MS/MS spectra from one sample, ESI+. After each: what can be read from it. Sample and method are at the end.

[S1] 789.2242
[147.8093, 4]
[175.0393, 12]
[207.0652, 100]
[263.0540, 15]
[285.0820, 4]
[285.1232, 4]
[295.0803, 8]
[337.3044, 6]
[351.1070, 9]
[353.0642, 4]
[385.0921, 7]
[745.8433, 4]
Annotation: Unassigned. It comes off at 5.5 min.

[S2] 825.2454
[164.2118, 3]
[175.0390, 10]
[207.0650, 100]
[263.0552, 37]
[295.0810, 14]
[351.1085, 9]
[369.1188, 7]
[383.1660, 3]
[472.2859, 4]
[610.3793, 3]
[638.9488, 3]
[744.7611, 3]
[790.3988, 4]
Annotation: No annotation. It comes off at 5.5 min.

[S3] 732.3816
[85.0289, 70] [C4H5O2+]
[85.9147, 6]
[87.0080, 12] [C3H3O3+]
[97.0289, 21] [C5H5O2+]
[99.0442, 14] [C5H7O2+]
[105.0186, 91] [C3H5O4+]
[109.0286, 37] [C6H5O2+]
[127.0390, 100] [C6H7O3+]
[145.0496, 66] [C6H9O4+]
[159.0290, 20] [C6H7O5+]
[160.8295, 7]
[187.1478, 10] [C14H19+]
[189.0391, 14] [C7H9O6+]
[213.0386, 15] [C9H9O6+]
[231.0495, 42] [C9H11O7+]
[249.0609, 25] [C9H13O8+]
[269.2255, 34] [C20H29+]
[287.2368, 23] [C20H31O+]
[305.2477, 23] [C20H33O2+]
[323.8105, 7]
[337.3419, 14]
[337.3767, 9]
[439.7899, 7]
[488.1785, 8] [C21H30NO12+]
Annotation: C35H58NO15+; most likely C35H54O15 as [M+NH4]+. No structure assigned. Class: Prenol lipids. It comes off at 5.5 min.

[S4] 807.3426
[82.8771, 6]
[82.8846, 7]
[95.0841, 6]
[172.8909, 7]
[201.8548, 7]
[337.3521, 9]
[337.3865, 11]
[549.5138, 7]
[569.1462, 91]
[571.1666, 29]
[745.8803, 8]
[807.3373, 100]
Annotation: No confident match or formula. It comes off at 5.5 min.

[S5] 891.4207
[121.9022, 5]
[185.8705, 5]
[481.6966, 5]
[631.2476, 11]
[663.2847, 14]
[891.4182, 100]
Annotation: No annotation. It comes off at 5.5 min.

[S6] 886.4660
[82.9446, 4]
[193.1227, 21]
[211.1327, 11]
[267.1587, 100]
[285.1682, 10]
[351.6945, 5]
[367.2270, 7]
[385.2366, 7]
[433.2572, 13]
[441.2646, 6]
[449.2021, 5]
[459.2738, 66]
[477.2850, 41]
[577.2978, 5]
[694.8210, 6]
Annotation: Not annotated. It comes off at 5.5 min.

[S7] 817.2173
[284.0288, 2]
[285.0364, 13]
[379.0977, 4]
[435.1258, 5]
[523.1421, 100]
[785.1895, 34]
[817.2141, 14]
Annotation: No annotation. It comes off at 5.5 min.

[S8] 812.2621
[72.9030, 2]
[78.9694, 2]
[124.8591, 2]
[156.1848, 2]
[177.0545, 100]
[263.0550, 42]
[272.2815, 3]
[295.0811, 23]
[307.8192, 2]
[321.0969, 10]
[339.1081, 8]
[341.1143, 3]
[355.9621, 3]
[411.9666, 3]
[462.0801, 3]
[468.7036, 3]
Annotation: No annotation. It comes off at 5.6 min.

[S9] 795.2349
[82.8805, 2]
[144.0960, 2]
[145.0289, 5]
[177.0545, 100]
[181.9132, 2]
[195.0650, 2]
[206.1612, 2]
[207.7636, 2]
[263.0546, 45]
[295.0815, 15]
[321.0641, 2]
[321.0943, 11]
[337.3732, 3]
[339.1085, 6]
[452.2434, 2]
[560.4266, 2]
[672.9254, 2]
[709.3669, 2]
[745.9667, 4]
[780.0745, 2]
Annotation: Not annotated. It comes off at 5.6 min.

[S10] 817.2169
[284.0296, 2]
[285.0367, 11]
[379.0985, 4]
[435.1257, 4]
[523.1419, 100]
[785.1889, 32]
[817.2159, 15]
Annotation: Not annotated. It comes off at 5.6 min.

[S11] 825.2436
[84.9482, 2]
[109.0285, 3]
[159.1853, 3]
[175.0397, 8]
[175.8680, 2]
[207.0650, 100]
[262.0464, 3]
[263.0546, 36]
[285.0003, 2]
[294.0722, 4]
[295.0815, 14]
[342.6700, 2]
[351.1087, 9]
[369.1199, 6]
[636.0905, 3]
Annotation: No annotation. It comes off at 5.6 min.

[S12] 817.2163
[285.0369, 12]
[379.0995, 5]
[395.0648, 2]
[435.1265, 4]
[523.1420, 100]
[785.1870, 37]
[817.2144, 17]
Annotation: Not annotated. It comes off at 5.6 min.

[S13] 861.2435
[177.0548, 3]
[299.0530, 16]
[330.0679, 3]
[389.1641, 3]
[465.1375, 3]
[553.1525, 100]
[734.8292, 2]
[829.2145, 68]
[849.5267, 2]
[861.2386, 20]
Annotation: Not annotated. It comes off at 5.6 min.

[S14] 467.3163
[93.0705, 8] [C7H9+]
[95.0861, 7] [C7H11+]
[107.0858, 8] [C8H11+]
[109.1012, 8] [C8H13+]
[119.0862, 8] [C9H11+]
[133.1013, 7] [C10H13+]
[145.1010, 6] [C11H13+]
[149.0963, 15] [C10H13O+]
[159.1173, 9] [C12H15+]
[161.1324, 7] [C12H17+]
[163.1478, 8] [C12H19+]
[171.1170, 7] [C13H15+]
[173.1329, 8] [C13H17+]
[175.1476, 7] [C13H19+]
[187.1487, 14] [C14H19+]
[197.1317, 7]
[199.1483, 13] [C15H19+]
[201.1638, 9] [C15H21+]
[217.1585, 13] [C15H21O+]
[231.1743, 8] [C16H23O+]
[253.1956, 6] [C19H25+]
[351.2288, 6]
[385.2925, 10]
[403.2992, 25] [C29H39O+ (CH2O2 + H2O lost)]
[421.3081, 25]
[431.2932, 10] [C30H39O2+ (2 H2O lost)]
[449.3034, 31] [C30H41O3+ (H2O lost)]
[467.3156, 100] [precursor]
Annotation: The ion is C30H43O4+. It comes off at 5.6 min.

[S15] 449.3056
[95.0855, 6] [C7H11+]
[171.1163, 6] [C13H15+]
[175.1465, 7]
[187.1483, 7] [C14H19+]
[197.1337, 5] [C15H17+]
[199.1482, 17] [C15H19+]
[201.1646, 10] [C15H21+]
[211.1480, 6] [C16H19+]
[213.1636, 9] [C16H21+]
[220.9377, 5]
[385.2882, 8] [C29H37+ (CH2O2 + H2O lost)]
[403.3014, 36] [C29H39O+ (CH2O2 lost)]
[431.2926, 24]
[449.3051, 100] [precursor]
Annotation: The ion is C30H41O3+. It comes off at 5.6 min.

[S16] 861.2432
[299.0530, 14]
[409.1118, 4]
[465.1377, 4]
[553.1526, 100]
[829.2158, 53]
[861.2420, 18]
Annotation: No confident match or formula. It comes off at 5.6 min.

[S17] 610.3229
[57.0707, 28] [C4H9+]
[69.0342, 5] [C4H5O+]
[85.0292, 3]
[85.0653, 100] [C5H9O+]
[90.9178, 3]
[109.0290, 4] [C6H5O2+]
[127.0391, 33] [C6H7O3+]
[145.0497, 10] [C6H9O4+]
[169.0855, 4]
[211.0985, 5]
[229.1066, 17] [C11H17O5+]
[247.1176, 55] [C11H19O6+]
[247.1419, 4]
[267.1753, 8] [C19H23O+]
[283.1690, 7] [C19H23O2+]
[285.1845, 28] [C19H25O2+]
[295.1857, 3]
[299.8059, 4]
[329.1761, 5] [C20H25O4+]
[537.6060, 3]
[563.1791, 4]
Annotation: C31H48NO11+; most likely C31H44O11 as [M+NH4]+. No structure assigned. Class: Prenol lipids. It comes off at 5.6 min.

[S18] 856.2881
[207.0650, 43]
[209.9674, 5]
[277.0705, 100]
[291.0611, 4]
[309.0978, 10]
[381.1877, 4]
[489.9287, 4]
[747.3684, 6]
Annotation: Not annotated. It comes off at 5.6 min.

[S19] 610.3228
[57.0706, 27] [C4H9+]
[69.0342, 4] [C4H5O+]
[82.8819, 3]
[85.0653, 100] [C5H9O+]
[97.0291, 4]
[109.0290, 5] [C6H5O2+]
[115.0790, 2]
[127.0391, 34] [C6H7O3+]
[145.0497, 10] [C6H9O4+]
[169.1847, 2]
[211.0964, 9] [C11H15O4+]
[229.1069, 20] [C11H17O5+]
[247.0918, 4]
[247.1175, 69] [C11H19O6+]
[267.1746, 6] [C19H23O+]
[283.1700, 5] [C19H23O2+]
[285.1848, 27] [C19H25O2+]
[329.1745, 13] [C20H25O4+]
[337.3255, 4]
[337.3601, 4]
[347.1853, 3]
[536.1404, 2]
Annotation: C31H48NO11+; most likely C31H44O11 as [M+NH4]+. No structure assigned. Class: Prenol lipids. It comes off at 5.6 min.

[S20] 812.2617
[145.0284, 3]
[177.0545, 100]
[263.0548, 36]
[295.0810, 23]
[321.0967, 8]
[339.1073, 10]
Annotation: Unassigned. It comes off at 5.7 min.

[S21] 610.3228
[57.0707, 30] [C4H9+]
[69.0342, 7] [C4H5O+]
[85.0653, 100] [C5H9O+]
[97.0288, 3]
[109.0287, 3]
[127.0390, 38] [C6H7O3+]
[145.0497, 6] [C6H9O4+]
[169.0858, 5] [C9H13O3+]
[211.0960, 7] [C11H15O4+]
[229.1070, 19] [C11H17O5+]
[247.1175, 65] [C11H19O6+]
[267.1746, 5] [C19H23O+]
[283.1685, 5] [C19H23O2+]
[285.1851, 24] [C19H25O2+]
[329.1745, 10] [C20H25O4+]
[347.1850, 5] [C20H27O5+]
Annotation: C31H48NO11+; most likely C31H44O11 as [M+NH4]+. No structure assigned. Class: Prenol lipids. It comes off at 5.7 min.

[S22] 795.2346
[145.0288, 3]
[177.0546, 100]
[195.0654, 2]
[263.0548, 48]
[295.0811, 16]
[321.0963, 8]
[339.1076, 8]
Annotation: Not annotated. It comes off at 5.7 min.

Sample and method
Sample origin: Pentas
Instrument: Orbitrap Fusion
Material: leaf
Setting: botanical garden, adult live plants
Dataset: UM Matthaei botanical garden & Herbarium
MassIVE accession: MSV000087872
